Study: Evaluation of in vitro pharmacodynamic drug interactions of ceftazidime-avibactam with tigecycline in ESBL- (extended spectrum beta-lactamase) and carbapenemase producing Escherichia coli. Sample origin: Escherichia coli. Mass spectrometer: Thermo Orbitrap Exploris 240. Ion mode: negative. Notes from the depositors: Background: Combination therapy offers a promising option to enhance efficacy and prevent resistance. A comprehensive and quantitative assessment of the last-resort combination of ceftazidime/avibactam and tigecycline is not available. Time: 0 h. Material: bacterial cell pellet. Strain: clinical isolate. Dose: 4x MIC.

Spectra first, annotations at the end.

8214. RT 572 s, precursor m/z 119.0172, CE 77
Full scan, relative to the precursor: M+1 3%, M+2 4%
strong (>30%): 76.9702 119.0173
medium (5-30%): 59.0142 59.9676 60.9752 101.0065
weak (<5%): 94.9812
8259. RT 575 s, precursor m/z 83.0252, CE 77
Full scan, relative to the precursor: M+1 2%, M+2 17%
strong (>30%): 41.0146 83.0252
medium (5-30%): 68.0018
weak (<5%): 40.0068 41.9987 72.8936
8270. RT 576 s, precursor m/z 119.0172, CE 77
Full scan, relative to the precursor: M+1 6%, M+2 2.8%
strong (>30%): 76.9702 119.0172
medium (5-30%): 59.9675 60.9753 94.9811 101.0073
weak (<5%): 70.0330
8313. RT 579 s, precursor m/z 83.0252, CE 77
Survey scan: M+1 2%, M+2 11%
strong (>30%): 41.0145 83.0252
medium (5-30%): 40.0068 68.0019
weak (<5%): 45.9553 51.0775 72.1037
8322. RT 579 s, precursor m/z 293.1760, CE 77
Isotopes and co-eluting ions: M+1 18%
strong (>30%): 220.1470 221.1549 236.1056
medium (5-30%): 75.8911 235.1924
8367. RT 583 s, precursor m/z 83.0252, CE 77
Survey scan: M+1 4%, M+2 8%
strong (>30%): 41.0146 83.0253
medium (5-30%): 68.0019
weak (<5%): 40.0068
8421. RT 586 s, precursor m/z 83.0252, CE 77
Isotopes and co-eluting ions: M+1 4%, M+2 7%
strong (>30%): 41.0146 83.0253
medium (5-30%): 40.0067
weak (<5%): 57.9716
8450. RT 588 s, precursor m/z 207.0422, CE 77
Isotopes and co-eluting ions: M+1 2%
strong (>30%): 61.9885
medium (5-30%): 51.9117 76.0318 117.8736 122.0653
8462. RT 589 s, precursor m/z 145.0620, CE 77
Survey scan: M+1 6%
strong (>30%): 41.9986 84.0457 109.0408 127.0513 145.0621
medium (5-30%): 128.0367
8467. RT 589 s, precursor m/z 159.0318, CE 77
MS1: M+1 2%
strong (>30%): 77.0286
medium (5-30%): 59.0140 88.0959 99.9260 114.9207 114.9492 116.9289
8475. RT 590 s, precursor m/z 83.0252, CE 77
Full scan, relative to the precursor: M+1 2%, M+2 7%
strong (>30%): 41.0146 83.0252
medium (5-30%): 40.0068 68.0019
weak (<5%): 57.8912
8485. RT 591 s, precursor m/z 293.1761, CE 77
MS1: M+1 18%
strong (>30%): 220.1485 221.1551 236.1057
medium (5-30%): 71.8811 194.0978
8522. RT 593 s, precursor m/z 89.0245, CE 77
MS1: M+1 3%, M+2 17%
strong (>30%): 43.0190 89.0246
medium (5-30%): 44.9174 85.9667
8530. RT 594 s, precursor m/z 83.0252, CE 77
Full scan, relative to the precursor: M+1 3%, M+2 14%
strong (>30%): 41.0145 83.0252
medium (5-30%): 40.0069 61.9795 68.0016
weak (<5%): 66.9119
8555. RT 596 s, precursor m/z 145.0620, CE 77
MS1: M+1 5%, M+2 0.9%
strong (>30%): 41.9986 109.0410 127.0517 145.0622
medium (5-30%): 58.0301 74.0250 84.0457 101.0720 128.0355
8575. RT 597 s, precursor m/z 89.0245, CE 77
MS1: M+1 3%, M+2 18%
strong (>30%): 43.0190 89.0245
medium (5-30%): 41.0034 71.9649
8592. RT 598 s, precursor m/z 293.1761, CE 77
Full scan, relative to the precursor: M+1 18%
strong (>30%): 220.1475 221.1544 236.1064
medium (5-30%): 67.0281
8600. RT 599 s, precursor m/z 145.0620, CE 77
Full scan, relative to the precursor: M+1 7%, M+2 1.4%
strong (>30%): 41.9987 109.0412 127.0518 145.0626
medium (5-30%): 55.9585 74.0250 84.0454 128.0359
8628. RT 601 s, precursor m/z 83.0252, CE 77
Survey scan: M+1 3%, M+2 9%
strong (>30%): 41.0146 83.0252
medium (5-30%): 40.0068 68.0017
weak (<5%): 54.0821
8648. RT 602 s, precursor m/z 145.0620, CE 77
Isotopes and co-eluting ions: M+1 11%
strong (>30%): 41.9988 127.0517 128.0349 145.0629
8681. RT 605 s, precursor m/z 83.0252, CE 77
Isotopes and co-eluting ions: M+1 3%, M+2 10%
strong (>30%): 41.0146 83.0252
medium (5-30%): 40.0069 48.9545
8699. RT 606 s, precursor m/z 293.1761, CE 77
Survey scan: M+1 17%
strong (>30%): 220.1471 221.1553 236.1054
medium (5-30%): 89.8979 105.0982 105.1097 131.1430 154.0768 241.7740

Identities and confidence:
8214 (119.0172): Tentative composition C4H7O2S-. Likely class: Sulfonyls.
Peak assignments: 59.0142 C2H3O2- (C2H4S lost); 60.9752 CHOS- (C3H6O lost); 76.9702 CHO2S- (C3H6 lost); 101.0065 C4H5OS- (H2O lost); 119.0173 precursor
8259 (83.0252): C3H3N2O-; most likely C3H4N2O as [M-H]-. No structure assigned.
Candidates for C3H4N2O [M-H]-, with the chance of each: N-cyanoacetamide, CC(=O)NC#N, p=0.43; not listed, p=0.57
Peak assignments: 41.9987 CNO- (C2H3N lost); 68.0018 C2N2O-•; 83.0252 precursor
8270 (119.0172): Tentative composition C4H7O2S-. Likely class: Sulfonyls.
Peak assignments: 60.9753 CHOS- (C3H6O lost); 76.9702 CHO2S- (C3H6 lost); 101.0073 C4H5OS- (H2O lost); 119.0172 precursor
8313 (83.0252): C3H3N2O-; most likely C3H4N2O as [M-H]-. No structure assigned.
Candidates for C3H4N2O [M-H]-, with the chance of each: N-cyanoacetamide, CC(=O)NC#N, p=0.43; not listed, p=0.57
Peak assignments: 68.0019 C2N2O-•; 83.0252 precursor
8322 (293.1760): The ion is C17H25O4-. Likely class: Prenol lipids.
Peak assignments: 220.1470 C14H20O2-•; 221.1549 C14H21O2- (C3H4O2 lost); 236.1056 C13H16O4-•
8367 (83.0252): C3H3N2O-; most likely C3H4N2O as [M-H]-. No structure assigned.
Candidates for C3H4N2O [M-H]-, with the chance of each: N-cyanoacetamide, CC(=O)NC#N, p=0.43; not listed, p=0.57
Peak assignments: 68.0019 C2N2O-•; 83.0253 precursor
8421 (83.0252): The ion is C3H3N2O-.
Candidates for C3H4N2O [M-H]-, with the chance of each: 1,3-Dihydroimidazol-2-one, O=c1[nH]cc[nH]1, p=0.11; not listed, p=0.89
8450 (207.0422): No confident match or formula.
8462 (145.0620): The ion is C5H9N2O3-. Likely class: Carboxylic acids and derivatives.
Peak assignments: 41.9986 CNO-; 84.0457 C4H6NO- (CH3NO2 lost); 109.0408 C5H5N2O- (2 H2O lost); 127.0513 C5H7N2O2- (H2O lost); 145.0621 precursor
8467 (159.0318): Unknown.
8475 (83.0252): C3H3N2O-; most likely C3H4N2O as [M-H]-. No structure assigned.
Candidates for C3H4N2O [M-H]-, with the chance of each: N-cyanoacetamide, CC(=O)NC#N, p=0.43; not listed, p=0.57
Peak assignments: 68.0019 C2N2O-•; 83.0252 precursor
8485 (293.1761): The ion is C17H25O4-. Likely class: Prenol lipids.
Peak assignments: 221.1551 C14H21O2- (C3H4O2 lost); 236.1057 C13H16O4-•
8522 (89.0245): The ion is C3H5O3-.
Peak assignments: 43.0190 C2H3O- (CH2O2 lost); 89.0246 precursor
8530 (83.0252): C3H3N2O-; most likely C3H4N2O as [M-H]-. No structure assigned.
Candidates for C3H4N2O [M-H]-, with the chance of each: N-cyanoacetamide, CC(=O)NC#N, p=0.43; not listed, p=0.57
Peak assignments: 68.0016 C2N2O-•; 83.0252 precursor
8555 (145.0620): The ion is C5H9N2O3-. Likely class: Carboxylic acids and derivatives.
Peak assignments: 41.9986 CNO-; 58.0301 C2H4NO- (C3H5NO2 lost); 74.0250 C2H4NO2- (C3H5NO lost); 84.0457 C4H6NO- (CH3NO2 lost); 101.0720 C4H9N2O- (CO2 lost); 109.0410 C5H5N2O- (2 H2O lost); 127.0517 C5H7N2O2- (H2O lost); 128.0355 C5H6NO3- (NH3 lost); 145.0622 precursor
8575 (89.0245): The ion is C3H5O3-. Likely class: Hydroxy acids and derivatives.
Peak assignments: 41.0034 C2HO- (CH4O2 lost); 43.0190 C2H3O- (CH2O2 lost); 89.0245 precursor
8592 (293.1761): C17H25O4-; most likely C17H26O4 as [M-H]-. No structure assigned.
Candidates for C17H26O4 [M-H]-, with the chance of each: CC(C)(C)C1=CC(O)(CCC(=O)O)C=C(C(C)(C)C)C1=O, p=0.36; CCOC(=O)C1=CC(O)(C(C)(C)C)C(=O)C(C(C)(C)C)=C1, p=0.04; (3,5-ditert-butyl-4-hydroxyphenyl) 3-hydroxypropanoate, CC(C)(C)c1cc(OC(=O)CCO)cc(C(C)(C)C)c1O, p=0.04; not listed, p=0.56
Peak assignments: 220.1475 C14H20O2-•; 221.1544 C14H21O2- (C3H4O2 lost); 236.1064 C13H16O4-•
8600 (145.0620): Tentative: Glutamine (C5H10N2O3, [M-H]-), NC(=O)CCC(N)C(=O)O, or a close isomer. The isomer Ala-gly (CC(N)C(=O)NCC(=O)O) fits about as well. Class: Organic acids and derivatives > Carboxylic acids and derivatives.
Peak assignments: 74.0250 C2H4NO2- (C3H5NO lost); 84.0454 C4H6NO- (CH3NO2 lost); 109.0412 C5H5N2O- (2 H2O lost); 127.0518 C5H7N2O2- (H2O lost); 128.0359 C5H6NO3- (NH3 lost); 145.0626 precursor
8628 (83.0252): C3H3N2O-; most likely C3H4N2O as [M-H]-. No structure assigned.
Candidates for C3H4N2O [M-H]-, with the chance of each: N-cyanoacetamide, CC(=O)NC#N, p=0.43; not listed, p=0.57
Peak assignments: 68.0017 C2N2O-•; 83.0252 precursor
8648 (145.0620): The ion is C5H9N2O3-.
Peak assignments: 41.9988 CNO-; 127.0517 C5H7N2O2- (H2O lost); 128.0349 C5H6NO3- (NH3 lost); 145.0629 precursor
8681 (83.0252): The ion is C3H3N2O-.
Candidates for C3H4N2O [M-H]-, with the chance of each: 1,3-Dihydroimidazol-2-one, O=c1[nH]cc[nH]1, p=0.11; not listed, p=0.89
8699 (293.1761): C17H25O4-; most likely C17H26O4 as [M-H]-. No structure assigned.
Candidates for C17H26O4 [M-H]-, with the chance of each: CC(C)(C)C1=CC(O)(CCC(=O)O)C=C(C(C)(C)C)C1=O, p=0.11; (3,5-ditert-butyl-4-hydroxyphenyl) 3-hydroxypropanoate, CC(C)(C)c1cc(OC(=O)CCO)cc(C(C)(C)C)c1O, p=0.08; not listed, p=0.81
Peak assignments: 220.1471 C14H20O2-•; 221.1553 C14H21O2- (C3H4O2 lost); 236.1054 C13H16O4-•
